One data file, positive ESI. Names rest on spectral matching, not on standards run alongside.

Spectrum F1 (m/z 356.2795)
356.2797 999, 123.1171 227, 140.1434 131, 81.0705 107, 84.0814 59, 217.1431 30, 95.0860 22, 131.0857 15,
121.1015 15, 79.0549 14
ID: Ion formula C20H38NO4+; adduct and structure open. Class: Fatty Acyls. Retention time: 453 s.
Assigned peaks: 356.2797 C20H38NO4+ (precursor); 217.1431 C11H21O4+; 140.1434 C9H18N+; 131.0857 C10H11+; 123.1171 C9H15+; 121.1015 C9H13+; 95.0860 C7H11+; 84.0814 C5H10N+; 81.0705 C6H9+; 79.0549 C6H7+

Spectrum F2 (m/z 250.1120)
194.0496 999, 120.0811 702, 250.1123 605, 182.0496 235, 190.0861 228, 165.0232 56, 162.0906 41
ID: Formula only (level 4): ion C11H16N5S+; adduct uncertain. Retention time: 454 s.
Assigned peaks: 250.1123 C11H16N5S+ (precursor); 194.0496 C7H8N5S+ loss of C4H8; 182.0496 C6H8N5S+ loss of C5H8; 165.0232 C6H5N4S+ loss of C5H11N

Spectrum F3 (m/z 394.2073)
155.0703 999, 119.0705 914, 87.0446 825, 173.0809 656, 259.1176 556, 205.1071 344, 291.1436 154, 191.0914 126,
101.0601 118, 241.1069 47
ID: Ion C17H32NO9+, likely [M+NH4]+ of C17H28O9; structure open. Retention time: 458 s.
Assigned peaks: 291.1436 C13H23O7+; 259.1176 C12H19O6+; 205.1071 C9H17O5+; 191.0914 C8H15O5+; 173.0809 C8H13O4+; 155.0703 C8H11O3+; 119.0705 C5H11O3+; 101.0601 C5H9O2+; 87.0446 C4H7O2+

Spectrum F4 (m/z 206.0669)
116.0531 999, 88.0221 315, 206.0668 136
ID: Ion C8H16NOS2+, likely [M+H]+ of C8H15NOS2; structure open. Retention time: 463 s.
Assigned peaks: 206.0668 C8H16NOS2+ (precursor); 116.0531 C5H10NS+ loss of C3H6OS; 88.0221 C3H6NS+

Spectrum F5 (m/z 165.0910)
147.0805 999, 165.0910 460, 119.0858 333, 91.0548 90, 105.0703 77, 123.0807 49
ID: Ion formula C10H13O2+; adduct and structure open. Retention time: 464 s.
Assigned peaks: 165.0910 C10H13O2+ (precursor); 147.0805 C10H11O+ loss of H2O; 123.0807 C8H11O+ loss of C2H2O; 119.0858 C9H11+ loss of CH2O2; 105.0703 C8H9+ loss of C2H4O2; 91.0548 C7H7+ loss of C3H6O2

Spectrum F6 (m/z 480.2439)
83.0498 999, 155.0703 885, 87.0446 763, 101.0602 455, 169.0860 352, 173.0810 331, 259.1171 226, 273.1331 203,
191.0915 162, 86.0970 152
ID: Ion formula C21H38NO11+; adduct and structure open. Class: Carboxylic acids and derivatives. Retention time: 465 s.
Assigned peaks: 273.1331 C13H21O6+; 259.1171 C12H19O6+; 191.0915 C8H15O5+; 173.0810 C8H13O4+; 169.0860 C9H13O3+; 155.0703 C8H11O3+; 101.0602 C5H9O2+; 87.0446 C4H7O2+; 83.0498 C5H7O+

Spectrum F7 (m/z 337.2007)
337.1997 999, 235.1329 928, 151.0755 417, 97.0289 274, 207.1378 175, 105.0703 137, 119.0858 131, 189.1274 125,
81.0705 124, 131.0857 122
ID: Ion formula C19H29O5+; adduct and structure open. Retention time: 467 s.
Assigned peaks: 337.1997 C19H29O5+ (precursor); 235.1329 C14H19O3+; 207.1378 C13H19O2+; 189.1274 C13H17O+; 151.0755 C9H11O2+; 131.0857 C10H11+; 119.0858 C9H11+; 105.0703 C8H9+; 97.0289 C5H5O2+; 81.0705 C6H9+

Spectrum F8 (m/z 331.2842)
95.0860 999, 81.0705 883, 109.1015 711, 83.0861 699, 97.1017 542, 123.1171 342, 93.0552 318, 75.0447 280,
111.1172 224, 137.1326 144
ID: Ion formula C19H39O4+; adduct and structure open. Retention time: 468 s.
Assigned peaks: 137.1326 C10H17+; 123.1171 C9H15+; 111.1172 C8H15+; 109.1015 C8H13+; 97.1017 C7H13+; 95.0860 C7H11+; 93.0552 C3H9O3+; 83.0861 C6H11+; 81.0705 C6H9+; 75.0447 C3H7O2+

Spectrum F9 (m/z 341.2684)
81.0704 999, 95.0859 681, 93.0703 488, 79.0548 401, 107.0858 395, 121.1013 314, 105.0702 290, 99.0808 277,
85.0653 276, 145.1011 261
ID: Ion C20H37O4+, likely [M+H]+ of C20H36O4; structure open. Retention time: 469 s.
Assigned peaks: 145.1011 C11H13+; 121.1013 C9H13+; 107.0858 C8H11+; 105.0702 C8H9+; 99.0808 C6H11O+; 95.0859 C7H11+; 93.0703 C7H9+; 85.0653 C5H9O+; 81.0704 C6H9+; 79.0548 C6H7+

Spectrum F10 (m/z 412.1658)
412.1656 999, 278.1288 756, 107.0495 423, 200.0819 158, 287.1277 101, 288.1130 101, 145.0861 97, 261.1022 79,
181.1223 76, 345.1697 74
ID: C25H21N3O3, [M+H]+: Coelenteramide or an isomer (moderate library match). OC(Cc1ccc(O)cc1)=Nc1ncc(-c2ccc(O)cc2)nc1Cc1ccccc1. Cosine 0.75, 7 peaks. Retention time: 471 s.
Assigned peaks: 412.1656 C25H22N3O3+ (precursor); 288.1130 C18H14N3O+; 278.1288 C17H16N3O+; 261.1022 C17H13N2O+; 200.0819 C11H10N3O+; 107.0495 C7H7O+

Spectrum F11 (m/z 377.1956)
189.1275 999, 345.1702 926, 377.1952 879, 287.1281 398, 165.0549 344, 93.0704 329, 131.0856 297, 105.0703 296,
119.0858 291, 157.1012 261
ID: Ion C21H29O6+, likely [M+H]+ of C21H28O6; structure open. Retention time: 474 s.
Assigned peaks: 377.1952 C21H29O6+ (precursor); 345.1702 C20H25O5+ loss of CH4O; 287.1281 C17H19O4+ loss of C4H10O2; 189.1275 C13H17O+; 165.0549 C9H9O3+; 157.1012 C12H13+; 131.0856 C10H11+; 119.0858 C9H11+; 105.0703 C8H9+; 93.0704 C7H9+

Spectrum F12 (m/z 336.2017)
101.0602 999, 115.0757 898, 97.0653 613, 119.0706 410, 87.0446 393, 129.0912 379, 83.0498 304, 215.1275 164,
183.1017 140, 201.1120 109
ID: Ion C15H30NO7+, likely [M+NH4]+ of C15H26O7; structure open. Retention time: 477 s.
Assigned peaks: 215.1275 C11H19O4+; 201.1120 C10H17O4+; 183.1017 C10H15O3+; 129.0912 C7H13O2+; 119.0706 C5H11O3+; 115.0757 C6H11O2+; 101.0602 C5H9O2+; 97.0653 C6H9O+; 87.0446 C4H7O2+; 83.0498 C5H7O+

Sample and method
Organism listed for the study: Lingulodinium
Acquired on: Q Exactive
Preparation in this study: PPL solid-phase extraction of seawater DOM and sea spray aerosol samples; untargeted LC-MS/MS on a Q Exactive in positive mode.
Setting: coastal pier, red tide bloom
Method: positive mode
Material: seawater dissolved organic matter (PPL extracted)
Data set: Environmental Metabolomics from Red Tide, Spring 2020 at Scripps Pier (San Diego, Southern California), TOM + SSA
Keywords: DOM, TOM, Environmental Metabolomics, Sea Spray Aerosols, Red Tide, Dinoflagelate
Accession: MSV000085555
